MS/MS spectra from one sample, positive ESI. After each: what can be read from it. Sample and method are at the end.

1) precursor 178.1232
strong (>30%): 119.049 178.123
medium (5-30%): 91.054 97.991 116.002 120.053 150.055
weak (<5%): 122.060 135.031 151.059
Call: Ion formula C11H16NO+; adduct and structure open. RT = 3.0 min.
Peak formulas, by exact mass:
178.123 C11H16NO+ (precursor)
122.060 C7H8NO+ loss of C4H8
119.049 C8H7O+ loss of C3H9N
91.054 C7H7+ loss of C4H9NO

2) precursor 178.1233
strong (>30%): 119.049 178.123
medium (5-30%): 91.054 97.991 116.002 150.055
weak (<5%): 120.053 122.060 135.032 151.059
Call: Ion formula C11H16NO+; adduct and structure open. RT = 3.4 min.
Peak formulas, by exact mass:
178.123 C11H16NO+ (precursor)
122.060 C7H8NO+ loss of C4H8
119.049 C8H7O+ loss of C3H9N
91.054 C7H7+ loss of C4H9NO

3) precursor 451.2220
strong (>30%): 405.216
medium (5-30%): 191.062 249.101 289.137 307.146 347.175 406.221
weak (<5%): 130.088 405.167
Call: Unassigned. RT = 3.2 min

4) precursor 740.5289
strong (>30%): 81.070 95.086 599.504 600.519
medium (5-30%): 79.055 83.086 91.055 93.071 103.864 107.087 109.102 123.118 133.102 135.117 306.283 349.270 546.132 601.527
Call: Ion formula C41H75NO8P+; adduct and structure open. RT = 3.5 min.
Peak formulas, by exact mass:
599.504 C39H67O4+ loss of C2H8NO4P
135.117 C10H15+
95.086 C7H11+
93.071 C7H9+
91.055 C7H7+
83.086 C6H11+
81.070 C6H9+
79.055 C6H7+

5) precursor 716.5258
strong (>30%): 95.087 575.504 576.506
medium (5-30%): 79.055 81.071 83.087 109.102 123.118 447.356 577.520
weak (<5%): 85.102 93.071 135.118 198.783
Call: [M+H]+ of PE 34:2, C39H74NO8P (rule-based lipid annotation). Sum composition; the individual chains are not resolved. RT = 3.3 min.
Peak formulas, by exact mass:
577.520 C37H69O4+ loss of C2H6NO4P
575.504 C37H67O4+ loss of C2H8NO4P
109.102 C8H13+
93.071 C7H9+
85.102 C6H13+
83.087 C6H11+
81.071 C6H9+
79.055 C6H7+

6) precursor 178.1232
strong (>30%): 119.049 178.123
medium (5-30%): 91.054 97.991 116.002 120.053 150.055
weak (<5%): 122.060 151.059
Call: Ion formula C11H16NO+; adduct and structure open. RT = 3.2 min.
Peak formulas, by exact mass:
178.123 C11H16NO+ (precursor)
122.060 C7H8NO+ loss of C4H8
119.049 C8H7O+ loss of C3H9N
91.054 C7H7+ loss of C4H9NO

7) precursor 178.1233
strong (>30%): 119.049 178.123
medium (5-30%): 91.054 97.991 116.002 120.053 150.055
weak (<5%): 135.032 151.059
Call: Ion formula C11H16NO+; adduct and structure open. RT = 3.3 min.
Peak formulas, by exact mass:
178.123 C11H16NO+ (precursor)
119.049 C8H7O+ loss of C3H9N
91.054 C7H7+ loss of C4H9NO

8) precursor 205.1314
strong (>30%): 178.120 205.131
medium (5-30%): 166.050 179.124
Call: Ion formula C10H18N2NaO+; adduct and structure open. RT = 2.9 min.
Peak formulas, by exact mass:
205.131 C10H18N2NaO+ (precursor)
178.120 C9H17NNaO+ loss of HCN

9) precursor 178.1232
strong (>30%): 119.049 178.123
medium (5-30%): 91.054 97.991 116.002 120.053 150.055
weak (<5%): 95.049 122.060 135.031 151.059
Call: Ion formula C11H16NO+; adduct and structure open. RT = 3.1 min.
Peak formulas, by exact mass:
178.123 C11H16NO+ (precursor)
122.060 C7H8NO+ loss of C4H8
119.049 C8H7O+ loss of C3H9N
95.049 C6H7O+ loss of C5H9N
91.054 C7H7+ loss of C4H9NO

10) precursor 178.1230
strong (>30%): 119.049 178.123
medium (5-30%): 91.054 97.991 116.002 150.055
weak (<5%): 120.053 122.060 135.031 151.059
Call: Ion formula C11H16NO+; adduct and structure open. RT = 2.9 min.
Peak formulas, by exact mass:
178.123 C11H16NO+ (precursor)
122.060 C7H8NO+ loss of C4H8
119.049 C8H7O+ loss of C3H9N
91.054 C7H7+ loss of C4H9NO

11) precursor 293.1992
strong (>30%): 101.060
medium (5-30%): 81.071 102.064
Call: No annotation. RT = 3.1 min

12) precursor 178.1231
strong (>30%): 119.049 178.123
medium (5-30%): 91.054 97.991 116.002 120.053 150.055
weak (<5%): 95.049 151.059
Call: Ion formula C11H16NO+; adduct and structure open. RT = 2.6 min.
Peak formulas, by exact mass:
178.123 C11H16NO+ (precursor)
119.049 C8H7O+ loss of C3H9N
95.049 C6H7O+ loss of C5H9N
91.054 C7H7+ loss of C4H9NO

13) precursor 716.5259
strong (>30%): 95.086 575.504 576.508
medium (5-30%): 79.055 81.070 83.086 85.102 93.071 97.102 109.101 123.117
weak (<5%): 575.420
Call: Fragments are those of a phosphatidylethanolamine. Mass fits PE 34:2, C39H74NO8P, as [M+H]+. RT = 3.6 min.
Peak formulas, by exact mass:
575.504 C37H67O4+ loss of C2H8NO4P
123.117 C9H15+
109.101 C8H13+
95.086 C7H11+
93.071 C7H9+
85.102 C6H13+
83.086 C6H11+
81.070 C6H9+
79.055 C6H7+

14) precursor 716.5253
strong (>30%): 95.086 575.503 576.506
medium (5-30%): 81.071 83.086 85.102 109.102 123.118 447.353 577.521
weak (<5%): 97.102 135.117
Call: Fragments are those of a phosphatidylethanolamine. Mass fits PE 34:2, C39H74NO8P, as [M+H]+. RT = 3.4 min.
Peak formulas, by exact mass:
577.521 C37H69O4+ loss of C2H6NO4P
575.503 C37H67O4+ loss of C2H8NO4P
135.117 C10H15+
97.102 C7H13+
95.086 C7H11+
85.102 C6H13+
83.086 C6H11+

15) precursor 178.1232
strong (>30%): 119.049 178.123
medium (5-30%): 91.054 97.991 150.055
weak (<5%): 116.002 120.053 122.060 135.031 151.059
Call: Ion formula C11H16NO+; adduct and structure open. RT = 2.5 min.
Peak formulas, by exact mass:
178.123 C11H16NO+ (precursor)
122.060 C7H8NO+ loss of C4H8
119.049 C8H7O+ loss of C3H9N
91.054 C7H7+ loss of C4H9NO

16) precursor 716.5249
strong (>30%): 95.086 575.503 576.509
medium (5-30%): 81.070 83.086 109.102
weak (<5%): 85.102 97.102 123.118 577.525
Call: Level 3: PE 34:2 | C39H74NO8P | [M+H]+. RT = 3.5 min.
Peak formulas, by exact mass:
575.503 C37H67O4+ loss of C2H8NO4P
97.102 C7H13+
95.086 C7H11+
85.102 C6H13+
83.086 C6H11+
81.070 C6H9+

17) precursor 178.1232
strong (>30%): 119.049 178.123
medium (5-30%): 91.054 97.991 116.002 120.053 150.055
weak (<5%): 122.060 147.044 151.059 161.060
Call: Ion formula C11H16NO+; adduct and structure open. RT = 2.8 min.
Peak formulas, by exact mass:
178.123 C11H16NO+ (precursor)
122.060 C7H8NO+ loss of C4H8
119.049 C8H7O+ loss of C3H9N
91.054 C7H7+ loss of C4H9NO

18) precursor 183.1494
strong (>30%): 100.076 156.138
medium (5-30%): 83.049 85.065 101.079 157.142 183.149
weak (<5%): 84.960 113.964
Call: Likely formula C10H18N2O ([M+H]+, ion C10H19N2O+). RT = 2.9 min.
Peak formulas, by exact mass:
183.149 C10H19N2O+ (precursor)
156.138 C9H18NO+ loss of HCN
100.076 C5H10NO+ loss of C5H9N
85.065 C5H9O+ loss of C5H10N2
83.049 C5H7O+ loss of C5H12N2

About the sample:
Source: Zea mays
Acquired on: Q-Exactive
Preparation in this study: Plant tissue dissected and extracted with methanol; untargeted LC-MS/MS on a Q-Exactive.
Run details: material: corn plant tissue; treatment: untreated control; extract: methanol
Project: Corn-Bacillus Interaction V
